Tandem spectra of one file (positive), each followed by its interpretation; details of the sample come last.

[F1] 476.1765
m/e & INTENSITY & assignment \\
81.0336 & 39 &  \\
85.0285 & 126 & C4H5O2+ \\
87.0078 & 30 &  \\
91.0541 & 23 &  \\
97.0284 & 65 & C5H5O2+ \\
99.0440 & 36 &  \\
105.0182 & 40 &  \\
105.0700 & 155 & C8H9+ \\
108.0445 & 40 &  \\
109.0285 & 73 & C6H5O2+ \\
115.0542 & 24 &  \\
126.0553 & 20 &  \\
127.0391 & 118 & C6H7O3+ \\
133.0648 & 264 & C9H9O+ \\
134.0683 & 26 &  \\
145.0289 & 29 &  \\
145.0495 & 57 & C6H9O4+ \\
159.0291 & 35 &  \\
161.0598 & 999 & C10H9O2+ \\
162.0649 & 95 &  \\
177.0547 & 224 & C10H9O3+ \\
193.0860 & 689 & C11H13O3+ \\
194.0894 & 104 &  \\
205.0473 & 34 &  \\
250.0812 & 36 &  \\
447.3466 & 38 &  \\
Annotation: Ion C20H30NO12+, likely [M+NH4]+ of C20H26O12; structure open. Class: Organooxygen compounds. Estimated probability 0.98. Retention time: 2.0 min.
Possible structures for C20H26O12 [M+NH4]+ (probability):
COc1cc(C=CCO)cc(OC)c1OC1OC(COC(=O)CC(=O)O)C(O)C(O)C1O (in silico), p=0.20
not listed, p=0.80

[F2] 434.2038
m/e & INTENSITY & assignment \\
81.0336 & 104 & C5H5O+ \\
83.0493 & 166 & C5H7O+ \\
85.0286 & 299 & C4H5O2+ \\
97.0285 & 121 & C5H5O2+ \\
105.0709 & 56 & C8H9+ \\
106.0288 & 283 &  \\
107.0502 & 57 &  \\
109.0284 & 117 & C6H5O2+ \\
124.0394 & 313 &  \\
127.0389 & 207 & C6H7O3+ \\
135.0441 & 116 & C8H7O2+ \\
135.0819 & 72 &  \\
145.0497 & 91 & C6H9O4+ \\
149.0964 & 147 & C10H13O+ \\
153.0547 & 127 & C8H9O3+ \\
161.0598 & 146 & C10H9O2+ \\
163.0408 & 73 &  \\
166.0501 & 93 & C8H8NO3+ \\
167.0702 & 129 & C9H11O3+ \\
168.0294 & 101 & C7H6NO4+ \\
177.0550 & 87 & C10H9O3+ \\
177.0910 & 283 & C11H13O2+ \\
179.0702 & 210 & C10H11O3+ \\
191.1066 & 318 & C12H15O2+ \\
193.0861 & 400 & C11H13O3+ \\
194.0928 & 58 &  \\
201.0937 & 71 &  \\
209.1179 & 106 & C12H17O3+ \\
219.1018 & 625 & C13H15O3+ \\
220.1052 & 85 &  \\
237.1122 & 999 & C13H17O4+ \\
238.1157 & 171 &  \\
250.0712 & 80 &  \\
265.9918 & 64 &  \\
268.0812 & 121 &  \\
434.2066 & 120 & precursor \\
Annotation: Composition C19H32NO10+; not identified further. Estimated probability 0.98. Retention time: 2.0 min.

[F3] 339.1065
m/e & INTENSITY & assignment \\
81.0337 & 52 & C5H5O+ \\
85.0285 & 94 & C4H5O2+ \\
86.0966 & 56 &  \\
97.0285 & 298 & C5H5O2+ \\
97.1013 & 36 &  \\
99.0440 & 61 & C5H7O2+ \\
105.0194 & 47 &  \\
105.0702 & 28 &  \\
109.0285 & 80 & C6H5O2+ \\
117.0349 & 22 &  \\
123.0441 & 85 & C7H7O2+ \\
125.0976 & 20 &  \\
127.0391 & 154 & C6H7O3+ \\
130.0864 & 35 &  \\
143.1068 & 110 & C8H15O2+ \\
145.0284 & 251 & C9H5O2+ \\
145.0515 & 23 &  \\
146.0336 & 28 &  \\
147.0441 & 201 & C9H7O2+ \\
148.0492 & 21 &  \\
149.0617 & 25 &  \\
173.0598 & 36 &  \\
177.0334 & 35 &  \\
177.0547 & 999 & C10H9O3+ \\
178.0594 & 107 &  \\
183.1521 & 20 &  \\
201.0574 & 53 &  \\
211.1445 & 31 &  \\
219.0655 & 52 & C12H11O4+ \\
227.1389 & 38 &  \\
321.0962 & 34 &  \\
339.1093 & 20 & precursor \\
Annotation: Composition C16H19O8+; not identified further. Estimated probability 0.99. Retention time: 2.1 min.

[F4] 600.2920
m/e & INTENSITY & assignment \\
119.0491 & 50 & C8H7O+ \\
147.0440 & 999 & C9H7O2+ \\
148.0473 & 107 &  \\
203.1178 & 76 & C12H15N2O+ \\
204.1020 & 453 & C12H14NO2+ \\
205.1053 & 64 &  \\
218.1177 & 46 &  \\
274.1909 & 75 & C16H24N3O+ \\
275.1717 & 36 &  \\
292.2013 & 85 & C16H26N3O2+ \\
437.2281 & 29 & C22H33N2O7+ \\
438.2378 & 62 & C25H32N3O4+ \\
454.2546 & 105 & C22H36N3O7+ \\
455.2579 & 32 &  \\
600.2915 & 376 & precursor \\
Annotation: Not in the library, but it fragments like Dicoumaroyl Spermidine (O=C(C=Cc1ccc(O)cc1)NCCCCNCCCNC(=O)C=Cc1ccc(O)cc1) offset by +162.0528 = +C6H10O5. Ion C31H42N3O9+, neutral C31H41N3O9. Treat the relationship as a lead only. Retention time: 2.1 min.

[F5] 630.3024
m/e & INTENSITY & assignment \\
112.1121 & 21 &  \\
117.0334 & 25 &  \\
119.0492 & 51 & C8H7O+ \\
129.1386 & 22 &  \\
145.0285 & 198 & C9H5O2+ \\
146.0319 & 24 &  \\
147.0441 & 999 & C9H7O2+ \\
148.0474 & 104 &  \\
155.1177 & 21 &  \\
177.0547 & 872 & C10H9O3+ \\
178.0580 & 109 &  \\
203.1178 & 40 &  \\
204.1020 & 292 & C12H14NO2+ \\
205.1054 & 34 &  \\
218.1182 & 47 & C13H16NO2+ \\
233.1285 & 92 & C13H17N2O2+ \\
234.1124 & 468 & C13H16NO3+ \\
235.1159 & 77 &  \\
248.1277 & 24 &  \\
274.1909 & 45 & C16H24N3O+ \\
275.1731 & 36 &  \\
292.2015 & 102 & C16H26N3O2+ \\
293.2041 & 21 &  \\
304.2014 & 99 & C17H26N3O2+ \\
305.1862 & 31 &  \\
322.2122 & 96 & C17H28N3O3+ \\
437.2280 & 29 &  \\
451.2217 & 24 &  \\
454.2548 & 130 & C22H36N3O7+ \\
455.2576 & 40 &  \\
468.2491 & 142 & C26H34N3O5+ \\
469.2525 & 47 &  \\
484.2654 & 78 & C23H38N3O8+ \\
485.2686 & 22 &  \\
613.2764 & 24 &  \\
630.3024 & 610 & precursor \\
Annotation: Ion C32H44N3O10+, likely [M+H]+ of C32H43N3O10; structure open. Estimated probability 1.00. Retention time: 2.1 min.

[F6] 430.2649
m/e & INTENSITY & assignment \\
85.0285 & 99 & C4H5O2+ \\
86.0965 & 53 &  \\
89.0597 & 67 & C4H9O2+ \\
97.0286 & 46 & C5H5O2+ \\
99.0805 & 27 &  \\
105.0184 & 42 & C3H5O4+ \\
109.0285 & 42 & C6H5O2+ \\
117.0910 & 572 & C6H13O2+ \\
118.0942 & 48 &  \\
120.0456 & 21 &  \\
127.0389 & 87 & C6H7O3+ \\
133.0860 & 45 & C6H13O3+ \\
135.1016 & 40 &  \\
145.0495 & 34 &  \\
147.0455 & 20 &  \\
148.0392 & 153 &  \\
164.0344 & 27 &  \\
166.0498 & 52 & C8H8NO3+ \\
175.1328 & 140 & C9H19O3+ \\
177.0546 & 64 & C10H9O3+ \\
193.1436 & 27 &  \\
251.1492 & 30 &  \\
251.1605 & 46 &  \\
251.1852 & 999 & C12H27O5+ \\
252.1885 & 152 &  \\
Annotation: Ion C18H40NO10+, likely [M+NH4]+ of C18H36O10; structure open. Estimated probability 0.98. Retention time: 2.1 min.

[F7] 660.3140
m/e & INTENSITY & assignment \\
117.0332 & 25 &  \\
145.0284 & 240 & C9H5O2+ \\
146.0318 & 20 &  \\
147.0438 & 20 &  \\
177.0547 & 999 & C10H9O3+ \\
178.0580 & 121 &  \\
233.1285 & 62 & C13H17N2O2+ \\
234.1124 & 406 & C13H16NO3+ \\
235.1158 & 63 &  \\
248.1286 & 32 &  \\
304.2014 & 73 & C17H26N3O2+ \\
305.1809 & 43 &  \\
322.2122 & 115 & C17H28N3O3+ \\
323.2158 & 30 &  \\
332.1333 & 23 &  \\
461.2493 & 26 &  \\
467.2383 & 28 &  \\
484.2653 & 94 & C23H38N3O8+ \\
485.2692 & 29 &  \\
498.2601 & 99 & C27H36N3O6+ \\
499.2627 & 37 &  \\
660.3124 & 270 & precursor \\
Annotation: Ion C33H46N3O11+, likely [M+H]+ of C33H45N3O11; structure open. Estimated probability 1.00. Retention time: 2.1 min.
Possible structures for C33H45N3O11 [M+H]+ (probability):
COc1cc(C=CC(=O)NCCCNCCCCNC(=O)C=Cc2ccc(OC3OC(CO)C(O)C(O)C3O)c(OC)c2)ccc1O (in silico), p=0.06
COc1cc(C=CC(=O)NCCCCNCCCNC(=O)C=Cc2ccc(OC3OC(CO)C(O)C(O)C3O)c(OC)c2)ccc1O (in silico), p=0.04
not listed, p=0.90

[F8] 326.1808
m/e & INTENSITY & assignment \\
81.0337 & 40 &  \\
83.0857 & 158 & C6H11+ \\
85.0285 & 999 & C4H5O2+ \\
86.0319 & 59 &  \\
89.0599 & 35 &  \\
91.0390 & 76 & C3H7O3+ \\
97.0284 & 265 & C5H5O2+ \\
99.0440 & 51 & C5H7O2+ \\
101.0961 & 153 & C6H13O+ \\
104.0528 & 32 &  \\
109.0284 & 78 & C6H5O2+ \\
127.0390 & 355 & C6H7O3+ \\
128.0422 & 30 &  \\
145.0496 & 515 & C6H9O4+ \\
146.0529 & 44 &  \\
147.1017 & 30 &  \\
163.0603 & 57 & C6H11O5+ \\
165.0934 & 56 &  \\
196.0965 & 29 &  \\
Annotation: Ion C13H28NO8+, likely [M+NH4]+ of C13H24O8; structure open. Estimated probability 0.97. Retention time: 2.1 min.

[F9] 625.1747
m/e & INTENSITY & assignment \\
85.0293 & 226 & C4H5O2+ \\
97.0293 & 213 & C5H5O2+ \\
109.0292 & 117 & C6H5O2+ \\
120.0450 & 151 &  \\
121.0296 & 463 &  \\
127.0399 & 126 & C6H7O3+ \\
131.0509 & 254 &  \\
147.0456 & 135 &  \\
162.0569 & 242 &  \\
177.0567 & 298 &  \\
181.0509 & 117 &  \\
282.0991 & 189 &  \\
325.0770 & 345 & C11H17O11+ \\
326.0764 & 107 &  \\
337.0761 & 310 & C12H17O11+ \\
355.0821 & 999 & C19H15O7+ \\
356.0906 & 229 & C19H16O7+• \\
367.0819 & 587 & C20H15O7+ \\
368.0898 & 122 & C20H16O7+• \\
377.1056 & 106 &  \\
379.0822 & 384 &  \\
381.1025 & 129 & C14H21O12+ \\
385.1006 & 234 &  \\
409.0910 & 790 &  \\
421.1010 & 380 &  \\
433.0993 & 284 & C17H21O13+ \\
434.1010 & 120 &  \\
439.1029 & 523 &  \\
440.1123 & 125 & C23H20O9+• \\
451.1101 & 354 & C17H23O14+ \\
457.1125 & 450 & C23H21O10+ \\
469.1188 & 222 & C17H25O15+ \\
487.1206 & 600 &  \\
488.1321 & 107 & C24H24O11+• \\
511.1302 & 201 & C19H27O16+ \\
553.1376 & 114 & C28H25O12+ loss of H8O4 \\
Annotation: Composition C28H33O16+; not identified further. Estimated probability 1.00. Retention time: 2.2 min.

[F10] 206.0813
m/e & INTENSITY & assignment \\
81.0708 & 36 &  \\
84.9598 & 624 &  \\
91.0543 & 63 & C7H7+ \\
102.9703 & 127 &  \\
105.0709 & 28 &  \\
118.0651 & 586 & C8H8N+ loss of C3H4O3 \\
119.0492 & 151 & C8H7O+ loss of C3H5NO2 \\
119.0698 & 59 &  \\
120.9808 & 56 &  \\
123.1169 & 47 &  \\
125.9862 & 105 &  \\
130.0652 & 378 & C9H8N+ loss of C2H4O3 \\
131.0707 & 40 &  \\
132.0807 & 112 & C9H10N+ loss of C2H2O3 \\
141.9792 & 24 &  \\
143.9968 & 257 &  \\
144.0809 & 85 & C10H10N+ loss of CH2O3 \\
145.0857 & 21 &  \\
146.0601 & 427 & C9H8NO+ loss of C2H4O2 \\
147.0441 & 142 & C9H7O2+ loss of C2H5NO \\
147.0652 & 36 &  \\
147.0805 & 55 & C10H11O+ loss of CHNO2 \\
149.0618 & 36 &  \\
160.0758 & 581 & C10H10NO+ loss of CH2O2 \\
161.0800 & 74 &  \\
162.0095 & 30 &  \\
162.0547 & 49 & C9H8NO2+ loss of C2H4O \\
166.0499 & 999 & C8H8NO3+ loss of C3H4 \\
167.0537 & 49 &  \\
170.0601 & 250 & C11H8NO+ loss of 2 H2O \\
171.0642 & 38 &  \\
175.0390 & 214 & C10H7O3+ loss of CH5N \\
188.0705 & 619 & C11H10NO2+ loss of H2O \\
189.0764 & 100 &  \\
189.0920 & 23 &  \\
206.0814 & 362 & precursor \\
Annotation: Composition C11H12NO3+; not identified further. Class: Indoles and derivatives. Estimated probability 1.00. Retention time: 2.2 min.

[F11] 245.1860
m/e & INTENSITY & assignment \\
84.0809 & 42 & C5H10N+ \\
86.0965 & 562 & C5H12N+ \\
87.0997 & 37 &  \\
91.0542 & 21 &  \\
112.1121 & 113 & C7H14N+ \\
119.0492 & 73 & C8H7O+ \\
120.0570 & 38 &  \\
129.1386 & 81 & C7H17N2+ \\
132.1019 & 51 & C6H14NO2+ \\
146.0363 & 72 &  \\
146.1176 & 999 & C7H16NO2+ loss of C5H9NO \\
147.1211 & 94 &  \\
155.1179 & 105 & C8H15N2O+ loss of C4H10O2 \\
185.1648 & 55 & C10H21N2O+ loss of C2H4O2 \\
203.0940 & 74 &  \\
210.1021 & 70 &  \\
229.2023 & 37 &  \\
245.1858 & 110 & precursor \\
Annotation: Ion C12H25N2O3+, likely [M+H]+ of C12H24N2O3; structure open. Estimated probability 0.99. Retention time: 2.2 min.

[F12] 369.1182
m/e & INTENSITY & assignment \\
85.0285 & 161 & C4H5O2+ \\
91.0543 & 999 & C7H7+ \\
92.0576 & 95 &  \\
95.0129 & 24 &  \\
97.0284 & 97 & C5H5O2+ \\
99.0077 & 34 &  \\
99.0441 & 26 &  \\
103.0390 & 33 &  \\
113.0233 & 91 & C5H5O3+ \\
131.0339 & 63 & C5H7O4+ \\
137.0598 & 69 & C8H9O2+ \\
141.0182 & 140 & C6H5O4+ \\
145.0496 & 22 &  \\
159.0290 & 36 &  \\
167.0703 & 34 &  \\
169.0500 & 22 &  \\
175.0389 & 22 &  \\
177.0548 & 27 &  \\
187.0599 & 20 &  \\
193.0859 & 371 & C11H13O3+ \\
194.0892 & 47 &  \\
197.0444 & 26 &  \\
207.0653 & 45 & C11H11O4+ \\
215.0548 & 40 &  \\
235.0966 & 52 & C13H15O4+ \\
369.1162 & 31 & precursor \\
Annotation: Composition C17H21O9+; not identified further. Estimated probability 0.98. Retention time: 2.2 min.

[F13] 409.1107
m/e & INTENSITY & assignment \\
81.0341 & 8 & C5H5O+ \\
81.0706 & 6 &  \\
84.0815 & 6 &  \\
85.0246 & 6 &  \\
85.0284 & 30 & C4H5O2+ \\
86.0971 & 9 &  \\
97.0291 & 7 &  \\
97.1019 & 5 &  \\
107.0862 & 7 &  \\
109.0291 & 7 &  \\
109.1022 & 25 & C8H13+ \\
120.0821 & 17 &  \\
125.0974 & 16 &  \\
127.0404 & 27 &  \\
127.1118 & 186 & C8H15O+ \\
140.0712 & 5 &  \\
143.1087 & 23 &  \\
145.0511 & 6 &  \\
147.0439 & 43 & C9H7O2+ \\
162.0567 & 10 &  \\
163.0017 & 8 &  \\
177.0571 & 20 &  \\
180.1032 & 16 &  \\
203.0712 & 17 & C12H11O3+ \\
204.1037 & 14 &  \\
233.0785 & 152 & C11H14NaO4+ \\
234.0862 & 16 &  \\
247.1352 & 6 &  \\
275.0932 & 18 & C15H15O5+ \\
291.0726 & 20 & C11H15O9+ \\
292.2027 & 7 &  \\
293.0843 & 10 & C9H18NaO9+ \\
324.2022 & 14 &  \\
345.1814 & 7 &  \\
372.1885 & 8 &  \\
409.1106 & 999 & precursor \\
Annotation: Ion C17H22NaO10+, likely [M+Na]+ of C17H22O10; structure open. This ion alone may not settle the call. Estimated probability 0.93. Retention time: 2.2 min.

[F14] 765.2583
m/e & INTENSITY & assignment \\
127.0403 & 6 &  \\
147.0454 & 6 &  \\
162.0550 & 12 &  \\
177.0547 & 23 &  \\
185.0420 & 39 & C6H10NaO5+ \\
309.0992 & 9 &  \\
339.1096 & 5 &  \\
349.0760 & 6 &  \\
425.1280 & 8 &  \\
440.1440 & 23 &  \\
441.1515 & 42 & C22H26NaO8+ \\
442.1619 & 9 &  \\
449.1418 & 20 & C20H26NaO10+ \\
573.2062 & 7 &  \\
587.1868 & 7 &  \\
601.1884 & 22 & C28H34NaO13+ \\
602.1953 & 29 & C28H35NaO13+• \\
603.0690 & 6 &  \\
603.2050 & 239 & C28H36NaO13+ \\
604.2079 & 81 &  \\
605.2133 & 16 &  \\
765.2578 & 999 & precursor \\
Annotation: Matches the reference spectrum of Eleutheroside E. Formula C34H46O18, ion [M+Na]+, structure COc1cc(C2OCC3C(c4cc(OC)c(OC5OC(CO)C(O)C(O)C5O)c(OC)c4)OCC23)cc(OC)c1OC1OC(CO)C(O)C(O)C1O. Stereochemistry is not determined. Retention time: 2.3 min.

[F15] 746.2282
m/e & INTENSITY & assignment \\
85.0290 & 12 & C4H5O2+ \\
99.0443 & 11 & C5H7O2+ \\
109.0295 & 25 & C6H5O2+ \\
121.0297 & 24 &  \\
127.0406 & 33 &  \\
147.0460 & 64 &  \\
149.0622 & 11 &  \\
151.0411 & 11 &  \\
161.0616 & 14 &  \\
162.0571 & 61 &  \\
167.0727 & 33 & C12H9N+• \\
177.0551 & 88 & C10H9O3+ \\
181.0888 & 27 & C13H11N+• \\
190.0527 & 25 &  \\
204.1046 & 15 &  \\
207.0671 & 11 &  \\
211.0964 & 64 & C11H15O4+ \\
230.0422 & 85 & C10H9NNaO4+ \\
232.0741 & 45 & C14H11NNaO+ \\
272.0574 & 15 &  \\
346.0896 & 149 & C15H17NNaO7+ \\
347.1046 & 30 &  \\
358.0938 & 10 &  \\
365.1745 & 40 &  \\
374.0850 & 185 & C16H17NNaO8+ \\
375.0907 & 49 &  \\
392.0946 & 82 & C16H19NNaO9+ \\
393.1041 & 13 & C15H21O12+ \\
434.1142 & 11 &  \\
520.1495 & 12 &  \\
536.1375 & 142 &  \\
537.1523 & 44 &  \\
584.1751 & 178 & C27H31NNaO12+ \\
585.1793 & 71 &  \\
729.3165 & 11 &  \\
746.2265 & 999 & precursor \\
Annotation: Ion C33H41NNaO17+, likely [M+Na]+ of C33H41NO17; structure open. Estimated probability 0.90. Retention time: 2.3 min.

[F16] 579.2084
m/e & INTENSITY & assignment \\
85.0285 & 41 & C4H5O2+ \\
97.0286 & 25 &  \\
107.0492 & 27 &  \\
109.0283 & 21 &  \\
121.0285 & 157 & C7H5O2+ \\
127.0390 & 32 &  \\
137.0233 & 100 & C7H5O3+ \\
145.0286 & 23 &  \\
145.0648 & 36 &  \\
147.0440 & 22 &  \\
151.0393 & 55 & C8H7O3+ \\
161.0602 & 28 &  \\
167.0704 & 999 & C9H11O3+ \\
168.0739 & 100 &  \\
173.0599 & 234 & C11H9O2+ \\
174.0638 & 24 &  \\
177.0548 & 122 & C10H9O3+ \\
178.0585 & 48 &  \\
181.0496 & 205 & C9H9O4+ \\
182.0536 & 20 &  \\
205.0859 & 58 & C12H13O3+ \\
221.1171 & 48 & C13H17O3+ \\
233.0809 & 127 & C13H13O4+ \\
234.0849 & 20 &  \\
235.0968 & 81 & C13H15O4+ \\
265.1552 & 22 &  \\
266.1570 & 25 &  \\
387.1441 & 195 & C21H23O7+ \\
388.1468 & 59 &  \\
417.1548 & 159 & C22H25O8+ \\
418.1577 & 37 &  \\
579.2082 & 373 & precursor \\
Annotation: Composition C28H35O13+; not identified further. Class: Lignan glycosides. Estimated probability 1.00. Retention time: 2.3 min.
Possible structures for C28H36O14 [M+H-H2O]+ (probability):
COc1cc(C2OCC3(OC4OC(CO)C(O)C(O)C4O)C(c4cc(OC)c(O)c(OC)c4)OCC23)cc(OC)c1O, p=0.15
not listed, p=0.85

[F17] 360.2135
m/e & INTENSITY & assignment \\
85.0285 & 223 & C4H5O2+ \\
97.0285 & 67 & C5H5O2+ \\
98.0600 & 28 &  \\
99.0679 & 88 &  \\
109.0286 & 23 &  \\
127.0390 & 81 & C6H7O3+ \\
145.0496 & 103 & C6H9O4+ \\
147.0440 & 21 &  \\
181.1336 & 999 & C10H17N2O+ \\
182.1371 & 122 &  \\
223.1447 & 21 &  \\
314.0845 & 32 &  \\
343.1865 & 70 & C16H27N2O6+ loss of NH3 \\
Annotation: Ion formula probably C16H30N3O6+. Estimated probability 0.59. Retention time: 2.3 min.

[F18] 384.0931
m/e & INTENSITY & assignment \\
81.0337 & 313 & C5H5O+ \\
85.0285 & 860 & C4H5O2+ \\
86.0318 & 44 &  \\
86.0967 & 50 & C5H12N+ \\
87.0077 & 195 & C3H3O3+ \\
97.0285 & 160 & C5H5O2+ \\
99.0441 & 162 & C5H7O2+ \\
102.0915 & 52 & C5H12NO+ \\
103.0390 & 70 & C4H7O3+ \\
105.0182 & 246 & C3H5O4+ \\
106.0650 & 57 & C7H8N+ \\
109.0285 & 424 & C6H5O2+ \\
127.0390 & 999 & C6H7O3+ \\
128.0423 & 70 &  \\
130.0865 & 44 & C6H12NO2+ \\
136.0394 & 678 & C7H6NO2+ \\
137.0430 & 63 &  \\
145.0497 & 67 & C6H9O4+ \\
147.0442 & 90 & C9H7O2+ \\
148.0392 & 231 & C8H6NO2+ \\
159.0288 & 48 & C6H7O5+ \\
161.0963 & 80 & C11H13O+ \\
171.0289 & 79 & C7H7O5+ \\
173.1172 & 61 &  \\
178.0499 & 505 & C9H8NO3+ \\
179.0536 & 61 &  \\
189.0394 & 179 & C7H9O6+ \\
191.1274 & 43 &  \\
202.0500 & 77 & C11H8NO3+ \\
216.0662 & 35 &  \\
231.0499 & 126 & C9H11O7+ \\
244.0604 & 324 & C13H10NO4+ \\
245.0641 & 56 &  \\
280.0808 & 41 & C13H14NO6+ \\
330.0612 & 46 & C16H12NO7+ loss of 3 H2O \\
348.0717 & 35 &  \\
Annotation: Ion C16H18NO10+, likely [M+H]+ of C16H17NO10; structure open. Estimated probability 0.94. Retention time: 2.3 min.
Possible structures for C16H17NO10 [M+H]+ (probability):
O=C(O)CC(=O)OCC1OC(n2c(=O)oc3ccccc32)C(O)C(O)C1O (in silico), p=0.15
not listed, p=0.85

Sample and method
Organism: Zea mays with Bacillus subtilis
Mass spectrometer: Q-Exactive
Preparation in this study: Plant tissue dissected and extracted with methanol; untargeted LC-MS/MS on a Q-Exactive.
Sample: extract: methanol; material: corn plant tissue; treatment: Bacillus subtilis inoculation
Title: Corn-Bacillus Interaction V
Repository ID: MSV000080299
